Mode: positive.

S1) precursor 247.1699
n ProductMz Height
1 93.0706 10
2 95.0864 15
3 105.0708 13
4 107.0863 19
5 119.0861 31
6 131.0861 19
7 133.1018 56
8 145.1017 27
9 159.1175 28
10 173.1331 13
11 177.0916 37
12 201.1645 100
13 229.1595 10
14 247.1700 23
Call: The ion is C16H23O2+. Retention time: 5.4 min.
Assigned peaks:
  247.1700 precursor
  229.1595 C16H21O+ (loss of H2O)
  201.1645 C15H21+ (loss of CH2O2)
  177.0916 C11H13O2+ (loss of C5H10)
  173.1331 C13H17+ (loss of C3H6O2)
  159.1175 C12H15+ (loss of C4H8O2)
  145.1017 C11H13+
  133.1018 C10H13+
  131.0861 C10H11+
  119.0861 C9H11+
  107.0863 C8H11+
  105.0708 C8H9+
  95.0864 C7H11+
  93.0706 C7H9+

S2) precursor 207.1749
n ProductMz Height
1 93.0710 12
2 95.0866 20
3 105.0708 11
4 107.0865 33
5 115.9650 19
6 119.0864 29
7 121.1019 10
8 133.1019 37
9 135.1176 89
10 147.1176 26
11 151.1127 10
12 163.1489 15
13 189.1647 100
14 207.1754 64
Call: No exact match. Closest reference: 12-Hydroxy lauric acid, O=C(O)CCCCCCCCCCCO ([M+H-2H2O]+ 181.1587), shifted by +26.0157 (+C2H2). Ion formula C14H23O+. Reads as C2H2 more (two carbons and a double bond). The link is tentative. Retention time: 5.4 min.
Assigned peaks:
  207.1754 precursor
  189.1647 C14H21+ (loss of H2O)
  163.1489 C12H19+ (loss of C2H4O)
  151.1127 C10H15O+ (loss of C4H8)
  147.1176 C11H15+ (loss of C3H8O)
  135.1176 C10H15+ (loss of C4H8O)
  133.1019 C10H13+ (loss of C4H10O)
  119.0864 C9H11+ (loss of C5H12O)
  107.0865 C8H11+
  105.0708 C8H9+
  95.0866 C7H11+
  93.0710 C7H9+

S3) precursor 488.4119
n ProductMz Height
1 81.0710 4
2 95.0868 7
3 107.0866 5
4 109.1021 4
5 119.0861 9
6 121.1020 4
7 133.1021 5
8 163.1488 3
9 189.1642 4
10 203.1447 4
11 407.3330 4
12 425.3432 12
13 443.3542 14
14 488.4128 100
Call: The ion is C31H54NO3+. Retention time: 5.4 min.
Assigned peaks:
  488.4128 precursor
  443.3542 C29H47O3+ (loss of C2H7N)
  425.3432 C29H45O2+ (loss of C2H9NO)
  407.3330 C29H43O+ (loss of C2H11NO2)
  203.1447 C14H19O+
  189.1642 C14H21+
  163.1488 C12H19+
  133.1021 C10H13+
  119.0861 C9H11+
  109.1021 C8H13+
  107.0866 C8H11+
  95.0868 C7H11+
  81.0710 C6H9+

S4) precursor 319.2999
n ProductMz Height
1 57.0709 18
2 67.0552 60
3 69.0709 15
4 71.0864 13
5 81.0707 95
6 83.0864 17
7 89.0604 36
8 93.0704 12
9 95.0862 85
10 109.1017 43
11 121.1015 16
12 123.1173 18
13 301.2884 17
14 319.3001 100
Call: The ion is C22H39O+. Class: Fatty Acyls. Retention time: 5.5 min.
Assigned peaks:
  319.3001 precursor
  301.2884 C22H37+ (loss of H2O)
  123.1173 C9H15+
  109.1017 C8H13+
  95.0862 C7H11+
  93.0704 C7H9+
  83.0864 C6H11+
  81.0707 C6H9+
  71.0864 C5H11+
  69.0709 C5H9+
  67.0552 C5H7+
  57.0709 C4H9+

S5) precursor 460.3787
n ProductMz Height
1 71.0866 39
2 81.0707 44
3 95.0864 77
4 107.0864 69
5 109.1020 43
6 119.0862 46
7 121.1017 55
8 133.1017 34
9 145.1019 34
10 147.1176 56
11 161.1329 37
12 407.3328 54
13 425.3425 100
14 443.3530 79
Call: Ion C29H50NO3+, likely [M+NH4]+ of C29H46O3; structure open. Retention time: 5.5 min.
Assigned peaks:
  443.3530 C29H47O3+ (loss of NH3)
  425.3425 C29H45O2+ (loss of H2O + NH3)
  407.3328 C29H43O+ (loss of 2 H2O + NH3)
  161.1329 C12H17+
  147.1176 C11H15+
  145.1019 C11H13+
  133.1017 C10H13+
  119.0862 C9H11+
  109.1020 C8H13+
  107.0864 C8H11+
  95.0864 C7H11+
  81.0707 C6H9+
  71.0866 C5H11+

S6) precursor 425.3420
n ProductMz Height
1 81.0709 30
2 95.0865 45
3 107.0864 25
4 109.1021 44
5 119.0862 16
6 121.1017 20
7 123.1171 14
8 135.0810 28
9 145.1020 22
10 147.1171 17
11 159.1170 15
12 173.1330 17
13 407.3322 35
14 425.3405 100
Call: The ion is C29H45O2+. Retention time: 5.5 min.
Assigned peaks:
  425.3405 precursor
  407.3322 C29H43O+ (loss of H2O)
  173.1330 C13H17+
  159.1170 C12H15+
  147.1171 C11H15+
  145.1020 C11H13+
  135.0810 C9H11O+
  123.1171 C9H15+
  119.0862 C9H11+
  109.1021 C8H13+
  107.0864 C8H11+
  95.0865 C7H11+
  81.0709 C6H9+

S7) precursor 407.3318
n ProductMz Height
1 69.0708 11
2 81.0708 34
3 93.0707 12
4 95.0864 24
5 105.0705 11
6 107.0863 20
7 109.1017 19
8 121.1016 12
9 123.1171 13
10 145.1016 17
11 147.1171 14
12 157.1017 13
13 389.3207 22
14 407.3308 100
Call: The ion is C29H43O+. May be an in-source fragment of S5. Retention time: 5.5 min.
Assigned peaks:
  407.3308 precursor
  389.3207 C29H41+ (loss of H2O)
  157.1017 C12H13+
  147.1171 C11H15+
  145.1016 C11H13+
  123.1171 C9H15+
  109.1017 C8H13+
  107.0863 C8H11+
  105.0705 C8H9+
  95.0864 C7H11+
  93.0707 C7H9+
  81.0708 C6H9+
  69.0708 C5H9+

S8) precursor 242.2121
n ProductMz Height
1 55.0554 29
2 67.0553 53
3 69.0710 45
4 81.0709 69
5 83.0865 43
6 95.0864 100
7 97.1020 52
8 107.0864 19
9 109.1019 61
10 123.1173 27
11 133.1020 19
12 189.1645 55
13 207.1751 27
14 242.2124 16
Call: The ion is C14H28NO2+. Retention time: 5.6 min.
Assigned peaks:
  242.2124 precursor
  207.1751 C14H23O+ (loss of H2O + NH3)
  189.1645 C14H21+ (loss of 2 H2O + NH3)
  133.1020 C10H13+
  123.1173 C9H15+
  109.1019 C8H13+
  107.0864 C8H11+
  97.1020 C7H13+
  95.0864 C7H11+
  83.0865 C6H11+
  81.0709 C6H9+
  69.0710 C5H9+
  67.0553 C5H7+
  55.0554 C4H7+

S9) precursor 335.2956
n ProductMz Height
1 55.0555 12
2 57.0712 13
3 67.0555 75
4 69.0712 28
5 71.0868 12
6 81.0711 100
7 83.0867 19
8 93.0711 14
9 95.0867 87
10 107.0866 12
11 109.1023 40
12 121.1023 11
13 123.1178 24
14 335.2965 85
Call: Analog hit: FA 20:2;O | [M+H-H2O]+ | delta +28.0313 | +C2H4. Ion formula C22H39O2+. Probably C2H4 more (chain two carbons longer, or two methyls); the site is not known. Retention time: 5.7 min.
Assigned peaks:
  335.2965 precursor
  123.1178 C9H15+
  109.1023 C8H13+
  107.0866 C8H11+
  95.0867 C7H11+
  93.0711 C7H9+
  83.0867 C6H11+
  81.0711 C6H9+
  71.0868 C5H11+
  69.0712 C5H9+
  67.0555 C5H7+
  57.0712 C4H9+
  55.0555 C4H7+

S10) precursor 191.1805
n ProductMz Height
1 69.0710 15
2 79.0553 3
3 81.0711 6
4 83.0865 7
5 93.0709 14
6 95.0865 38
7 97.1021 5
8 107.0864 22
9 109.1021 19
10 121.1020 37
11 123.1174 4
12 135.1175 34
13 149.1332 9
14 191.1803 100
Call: The ion is C14H23+. Retention time: 5.7 min.
Assigned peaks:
  191.1803 precursor
  149.1332 C11H17+ (loss of C3H6)
  135.1175 C10H15+ (loss of C4H8)
  123.1174 C9H15+ (loss of C5H8)
  109.1021 C8H13+ (loss of C6H10)
  107.0864 C8H11+ (loss of C6H12)
  97.1021 C7H13+ (loss of C7H10)
  95.0865 C7H11+ (loss of C7H12)
  93.0709 C7H9+ (loss of C7H14)
  83.0865 C6H11+
  81.0711 C6H9+
  79.0553 C6H7+
  69.0710 C5H9+

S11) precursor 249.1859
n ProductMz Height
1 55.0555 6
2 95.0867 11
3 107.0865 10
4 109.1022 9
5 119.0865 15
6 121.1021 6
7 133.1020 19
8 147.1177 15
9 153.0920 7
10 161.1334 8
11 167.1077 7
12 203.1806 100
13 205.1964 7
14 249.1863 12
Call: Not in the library, but it fragments like b-Caryophyllene oxide (C=C1CCC2OC2(C)CCC2C1CC2(C)C) offset by +27.9949 = +CO. Likely C16H24O2, observed as [M+H]+. Treat the relationship as a lead only. Retention time: 5.7 min.
Assigned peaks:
  249.1863 precursor
  203.1806 C15H23+ (loss of CH2O2)
  167.1077 C10H15O2+ (loss of C6H10)
  161.1334 C12H17+ (loss of C4H8O2)
  153.0920 C9H13O2+ (loss of C7H12)
  147.1177 C11H15+
  133.1020 C10H13+
  119.0865 C9H11+
  109.1022 C8H13+
  107.0865 C8H11+
  95.0867 C7H11+

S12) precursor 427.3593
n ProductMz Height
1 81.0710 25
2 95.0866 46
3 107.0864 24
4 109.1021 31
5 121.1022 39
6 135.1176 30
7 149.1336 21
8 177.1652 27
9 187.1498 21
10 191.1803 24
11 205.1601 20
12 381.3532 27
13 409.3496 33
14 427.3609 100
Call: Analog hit: Protopanaxadiol | CC(C)=CCCC(C)(O)C1CCC2(C)C1C(O)CC1C3(C)CCC(O)C(C)(C)C3CCC12C | [M+H-H2O]+ | delta -16.0313 | -CH4. Ion formula C29H47O2+. The formula is firmer than the structure. Retention time: 5.7 min.
Assigned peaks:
  427.3609 precursor
  409.3496 C29H45O+ (loss of H2O)
  205.1601 C14H21O+
  191.1803 C14H23+
  187.1498 C14H19+
  177.1652 C13H21+
  149.1336 C11H17+
  135.1176 C10H15+
  109.1021 C8H13+
  107.0864 C8H11+
  95.0866 C7H11+
  81.0710 C6H9+

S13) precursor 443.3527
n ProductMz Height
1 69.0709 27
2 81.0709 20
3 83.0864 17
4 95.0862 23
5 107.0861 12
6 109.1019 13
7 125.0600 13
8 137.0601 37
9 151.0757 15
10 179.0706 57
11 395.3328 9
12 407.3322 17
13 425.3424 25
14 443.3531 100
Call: The ion is C29H47O3+. Retention time: 5.8 min.
Assigned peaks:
  443.3531 precursor
  425.3424 C29H45O2+ (loss of H2O)
  407.3322 C29H43O+ (loss of 2 H2O)
  395.3328 C28H43O+ (loss of CH4O2)
  179.0706 C10H11O3+
  151.0757 C9H11O2+
  137.0601 C8H9O2+
  125.0600 C7H9O2+
  109.1019 C8H13+
  107.0861 C8H11+
  95.0862 C7H11+
  83.0864 C6H11+
  81.0709 C6H9+
  69.0709 C5H9+

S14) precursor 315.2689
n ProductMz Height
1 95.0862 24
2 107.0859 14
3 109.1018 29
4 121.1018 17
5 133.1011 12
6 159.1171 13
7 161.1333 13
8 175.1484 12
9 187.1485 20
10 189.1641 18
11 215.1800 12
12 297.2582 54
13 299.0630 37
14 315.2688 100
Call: The ion is C22H35O+. Class: Steroids and steroid derivatives. Retention time: 5.9 min.
Assigned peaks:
  315.2688 precursor
  297.2582 C22H33+ (loss of H2O)
  215.1800 C16H23+
  189.1641 C14H21+
  187.1485 C14H19+
  175.1484 C13H19+
  161.1333 C12H17+
  159.1171 C12H15+
  133.1011 C10H13+
  109.1018 C8H13+
  107.0859 C8H11+
  95.0862 C7H11+

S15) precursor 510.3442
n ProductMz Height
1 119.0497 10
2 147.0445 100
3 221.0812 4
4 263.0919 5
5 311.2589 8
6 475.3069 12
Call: Ion C28H48NO7+, likely [M+NH4]+ of C28H44O7; structure open. Retention time: 5.9 min.
Assigned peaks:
  475.3069 C28H43O6+ (loss of H2O + NH3)
  311.2589 C19H35O3+
  263.0919 C14H15O5+
  221.0812 C12H13O4+
  147.0445 C9H7O2+
  119.0497 C8H7O+

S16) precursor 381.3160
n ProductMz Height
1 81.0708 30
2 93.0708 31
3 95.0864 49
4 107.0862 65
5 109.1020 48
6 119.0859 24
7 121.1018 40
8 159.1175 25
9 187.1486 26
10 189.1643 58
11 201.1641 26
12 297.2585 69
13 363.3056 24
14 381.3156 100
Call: The ion is C27H41O+. Retention time: 5.9 min.
Assigned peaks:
  381.3156 precursor
  363.3056 C27H39+ (loss of H2O)
  297.2585 C22H33+ (loss of C5H8O)
  201.1641 C15H21+
  189.1643 C14H21+
  187.1486 C14H19+
  159.1175 C12H15+
  119.0859 C9H11+
  109.1020 C8H13+
  107.0862 C8H11+
  95.0864 C7H11+
  93.0708 C7H9+
  81.0708 C6H9+

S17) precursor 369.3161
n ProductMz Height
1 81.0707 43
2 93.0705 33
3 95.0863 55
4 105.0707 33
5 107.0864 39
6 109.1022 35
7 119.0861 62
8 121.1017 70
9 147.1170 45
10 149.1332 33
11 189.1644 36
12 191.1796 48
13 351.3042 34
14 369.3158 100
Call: The ion is C26H41O+. Retention time: 5.9 min.
Assigned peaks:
  369.3158 precursor
  351.3042 C26H39+ (loss of H2O)
  191.1796 C14H23+
  189.1644 C14H21+
  149.1332 C11H17+
  147.1170 C11H15+
  119.0861 C9H11+
  109.1022 C8H13+
  107.0864 C8H11+
  105.0707 C8H9+
  95.0863 C7H11+
  93.0705 C7H9+
  81.0707 C6H9+

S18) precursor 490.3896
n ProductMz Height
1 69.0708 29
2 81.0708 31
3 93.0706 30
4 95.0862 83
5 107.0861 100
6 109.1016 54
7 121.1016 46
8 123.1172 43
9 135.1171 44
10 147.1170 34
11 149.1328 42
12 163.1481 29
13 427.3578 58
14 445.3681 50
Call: Ion C30H52NO4+, likely [M+NH4]+ of C30H48O4; structure open. Class: Prenol lipids. Retention time: 6.0 min.
Assigned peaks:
  445.3681 C29H49O3+ (loss of CH3NO)
  427.3578 C29H47O2+ (loss of CH5NO2)
  163.1481 C12H19+
  149.1328 C11H17+
  147.1170 C11H15+
  135.1171 C10H15+
  123.1172 C9H15+
  109.1016 C8H13+
  107.0861 C8H11+
  95.0862 C7H11+
  93.0706 C7H9+
  81.0708 C6H9+
  69.0708 C5H9+

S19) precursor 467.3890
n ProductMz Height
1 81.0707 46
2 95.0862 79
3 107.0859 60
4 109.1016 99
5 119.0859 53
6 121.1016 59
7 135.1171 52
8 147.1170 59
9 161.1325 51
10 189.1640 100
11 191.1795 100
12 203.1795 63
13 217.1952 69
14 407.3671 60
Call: The ion is C32H51O2+. Class: Prenol lipids. Retention time: 6.1 min.
Assigned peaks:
  407.3671 C30H47+ (loss of C2H4O2)
  217.1952 C16H25+
  203.1795 C15H23+
  191.1795 C14H23+
  189.1640 C14H21+
  161.1325 C12H17+
  147.1170 C11H15+
  135.1171 C10H15+
  119.0859 C9H11+
  109.1016 C8H13+
  107.0859 C8H11+
  95.0862 C7H11+
  81.0707 C6H9+

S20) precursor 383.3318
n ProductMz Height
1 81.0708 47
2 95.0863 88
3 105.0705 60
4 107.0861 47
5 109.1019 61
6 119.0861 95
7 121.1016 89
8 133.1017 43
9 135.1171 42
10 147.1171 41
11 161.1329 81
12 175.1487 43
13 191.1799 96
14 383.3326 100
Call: The ion is C27H43O+. Retention time: 6.1 min.
Assigned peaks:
  383.3326 precursor
  191.1799 C14H23+
  175.1487 C13H19+
  161.1329 C12H17+
  147.1171 C11H15+
  135.1171 C10H15+
  133.1017 C10H13+
  119.0861 C9H11+
  109.1019 C8H13+
  107.0861 C8H11+
  105.0705 C8H9+
  95.0863 C7H11+
  81.0708 C6H9+

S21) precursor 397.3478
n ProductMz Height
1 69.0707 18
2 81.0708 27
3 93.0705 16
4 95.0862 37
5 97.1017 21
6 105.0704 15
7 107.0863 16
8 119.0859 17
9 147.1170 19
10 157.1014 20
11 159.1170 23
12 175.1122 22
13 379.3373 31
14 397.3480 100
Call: The ion is C28H45O+. Class: Steroids and steroid derivatives. Retention time: 6.2 min.
Assigned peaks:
  397.3480 precursor
  379.3373 C28H43+ (loss of H2O)
  175.1122 C12H15O+
  159.1170 C12H15+
  157.1014 C12H13+
  147.1170 C11H15+
  119.0859 C9H11+
  107.0863 C8H11+
  105.0704 C8H9+
  97.1017 C7H13+
  95.0862 C7H11+
  93.0705 C7H9+
  81.0708 C6H9+
  69.0707 C5H9+

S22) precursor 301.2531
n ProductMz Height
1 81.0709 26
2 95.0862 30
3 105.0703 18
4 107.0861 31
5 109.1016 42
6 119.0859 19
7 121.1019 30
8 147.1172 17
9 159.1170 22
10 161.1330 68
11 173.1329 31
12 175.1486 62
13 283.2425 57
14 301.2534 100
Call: The ion is C21H33O+. Class: Steroids and steroid derivatives. Retention time: 6.2 min.
Assigned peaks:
  301.2534 precursor
  283.2425 C21H31+ (loss of H2O)
  175.1486 C13H19+
  173.1329 C13H17+
  161.1330 C12H17+
  159.1170 C12H15+
  147.1172 C11H15+
  119.0859 C9H11+
  109.1016 C8H13+
  107.0861 C8H11+
  105.0703 C8H9+
  95.0862 C7H11+
  81.0709 C6H9+

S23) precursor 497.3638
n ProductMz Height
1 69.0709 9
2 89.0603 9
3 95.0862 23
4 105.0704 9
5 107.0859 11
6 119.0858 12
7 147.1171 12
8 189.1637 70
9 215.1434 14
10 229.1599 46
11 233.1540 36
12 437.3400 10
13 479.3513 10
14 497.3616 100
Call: The ion is C32H49O4+. Retention time: 6.4 min.
Assigned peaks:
  497.3616 precursor
  479.3513 C32H47O3+ (loss of H2O)
  233.1540 C15H21O2+
  229.1599 C16H21O+
  215.1434 C15H19O+
  189.1637 C14H21+
  147.1171 C11H15+
  119.0858 C9H11+
  107.0859 C8H11+
  105.0704 C8H9+
  95.0862 C7H11+
  69.0709 C5H9+

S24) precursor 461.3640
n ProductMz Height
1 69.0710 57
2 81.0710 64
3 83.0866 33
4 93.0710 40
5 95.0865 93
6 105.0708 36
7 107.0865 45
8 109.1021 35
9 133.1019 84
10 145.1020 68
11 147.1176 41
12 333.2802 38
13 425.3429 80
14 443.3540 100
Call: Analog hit: cholestan-6-oxo-3,5-diol (LMST01010126) | CC(C)CCCC(C)C1CCC2C3CC(=O)C4(O)CC(O)CCC4(C)C3CCC12C | [M+H]+ | delta +42.0106 | +C2H2O. That gives C29H48O4 ([M+H]+). The link is tentative. Retention time: 6.4 min.
Assigned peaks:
  443.3540 C29H47O3+ (loss of H2O)
  425.3429 C29H45O2+ (loss of 2 H2O)
  147.1176 C11H15+
  145.1020 C11H13+
  133.1019 C10H13+
  109.1021 C8H13+
  107.0865 C8H11+
  105.0708 C8H9+
  95.0865 C7H11+
  93.0710 C7H9+
  83.0866 C6H11+
  81.0710 C6H9+
  69.0710 C5H9+

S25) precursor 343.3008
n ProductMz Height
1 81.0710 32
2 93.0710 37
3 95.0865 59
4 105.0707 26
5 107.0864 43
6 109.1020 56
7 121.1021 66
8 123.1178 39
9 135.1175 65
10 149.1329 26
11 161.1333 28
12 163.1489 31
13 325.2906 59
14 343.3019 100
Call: The ion is C24H39O+. Class: Steroids and steroid derivatives. Retention time: 6.4 min.
Assigned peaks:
  343.3019 precursor
  325.2906 C24H37+ (loss of H2O)
  163.1489 C12H19+
  161.1333 C12H17+
  149.1329 C11H17+
  135.1175 C10H15+
  123.1178 C9H15+
  109.1020 C8H13+
  107.0864 C8H11+
  105.0707 C8H9+
  95.0865 C7H11+
  93.0710 C7H9+
  81.0710 C6H9+

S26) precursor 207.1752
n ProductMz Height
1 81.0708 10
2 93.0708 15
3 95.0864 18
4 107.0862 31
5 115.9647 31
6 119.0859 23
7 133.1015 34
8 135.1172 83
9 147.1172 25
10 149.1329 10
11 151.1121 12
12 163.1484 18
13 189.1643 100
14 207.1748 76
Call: The ion is C14H23O+. Retention time: 6.4 min.
Assigned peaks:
  207.1748 precursor
  189.1643 C14H21+ (loss of H2O)
  163.1484 C12H19+ (loss of C2H4O)
  151.1121 C10H15O+ (loss of C4H8)
  149.1329 C11H17+ (loss of C3H6O)
  147.1172 C11H15+ (loss of C3H8O)
  135.1172 C10H15+ (loss of C4H8O)
  133.1015 C10H13+ (loss of C4H10O)
  119.0859 C9H11+ (loss of C5H12O)
  107.0862 C8H11+
  95.0864 C7H11+
  93.0708 C7H9+
  81.0708 C6H9+

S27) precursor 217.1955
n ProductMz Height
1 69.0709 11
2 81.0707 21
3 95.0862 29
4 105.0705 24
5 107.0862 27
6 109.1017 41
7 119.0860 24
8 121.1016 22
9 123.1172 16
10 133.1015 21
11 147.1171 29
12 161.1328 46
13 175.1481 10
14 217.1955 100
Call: The ion is C16H25+. Retention time: 6.4 min.
Assigned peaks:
  217.1955 precursor
  175.1481 C13H19+ (loss of C3H6)
  161.1328 C12H17+ (loss of C4H8)
  147.1171 C11H15+ (loss of C5H10)
  133.1015 C10H13+ (loss of C6H12)
  123.1172 C9H15+ (loss of C7H10)
  119.0860 C9H11+ (loss of C7H14)
  109.1017 C8H13+
  107.0862 C8H11+
  105.0705 C8H9+
  95.0862 C7H11+
  81.0707 C6H9+
  69.0709 C5H9+

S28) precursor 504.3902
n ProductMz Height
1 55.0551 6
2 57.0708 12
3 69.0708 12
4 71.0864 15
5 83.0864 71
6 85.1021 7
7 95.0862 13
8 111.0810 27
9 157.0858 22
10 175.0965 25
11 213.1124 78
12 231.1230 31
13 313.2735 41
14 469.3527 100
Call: Ion C27H54NO7+, likely [M+NH4]+ of C27H50O7; structure open. Class: Glycerolipids. Retention time: 6.4 min.
Assigned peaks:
  469.3527 C27H49O6+ (loss of H2O + NH3)
  313.2735 C19H37O3+
  231.1230 C11H19O5+
  213.1124 C11H17O4+
  175.0965 C8H15O4+
  157.0858 C8H13O3+
  111.0810 C7H11O+
  95.0862 C7H11+
  85.1021 C6H13+
  83.0864 C6H11+
  71.0864 C5H11+
  69.0708 C5H9+
  57.0708 C4H9+
  55.0551 C4H7+

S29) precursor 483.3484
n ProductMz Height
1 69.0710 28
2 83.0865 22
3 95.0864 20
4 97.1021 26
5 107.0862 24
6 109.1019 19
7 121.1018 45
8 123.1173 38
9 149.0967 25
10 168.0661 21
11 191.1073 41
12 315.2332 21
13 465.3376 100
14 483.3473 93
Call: The ion is C31H47O4+. Retention time: 6.5 min.
Assigned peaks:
  483.3473 precursor
  465.3376 C31H45O3+ (loss of H2O)
  315.2332 C21H31O2+
  191.1073 C12H15O2+
  149.0967 C10H13O+
  123.1173 C9H15+
  109.1019 C8H13+
  107.0862 C8H11+
  97.1021 C7H13+
  95.0864 C7H11+
  83.0865 C6H11+
  69.0710 C5H9+

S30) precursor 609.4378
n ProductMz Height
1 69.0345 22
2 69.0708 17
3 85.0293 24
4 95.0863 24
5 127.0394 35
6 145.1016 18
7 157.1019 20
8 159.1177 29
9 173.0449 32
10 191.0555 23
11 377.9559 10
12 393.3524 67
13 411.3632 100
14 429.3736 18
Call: Ion C35H61O8+, likely [M+H]+ of C35H60O8; structure open. Class: Steroids and steroid derivatives. Retention time: 6.5 min.
Assigned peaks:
  429.3736 C29H49O2+
  411.3632 C29H47O+
  191.0555 C7H11O6+
  173.0449 C7H9O5+
  159.1177 C12H15+
  157.1019 C12H13+
  145.1016 C11H13+
  127.0394 C6H7O3+
  95.0863 C7H11+
  85.0293 C4H5O2+
  69.0708 C5H9+
  69.0345 C4H5O+

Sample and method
Species: Tabernaemontana coffeoides
MS platform: Q Exactive
Study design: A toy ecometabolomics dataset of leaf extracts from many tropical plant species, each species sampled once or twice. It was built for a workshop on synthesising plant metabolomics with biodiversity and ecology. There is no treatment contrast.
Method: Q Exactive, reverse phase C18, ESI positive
Extract: ethyl acetate (100%)
Material: leaves
Data set: sdiv ecometabolomics toydataset
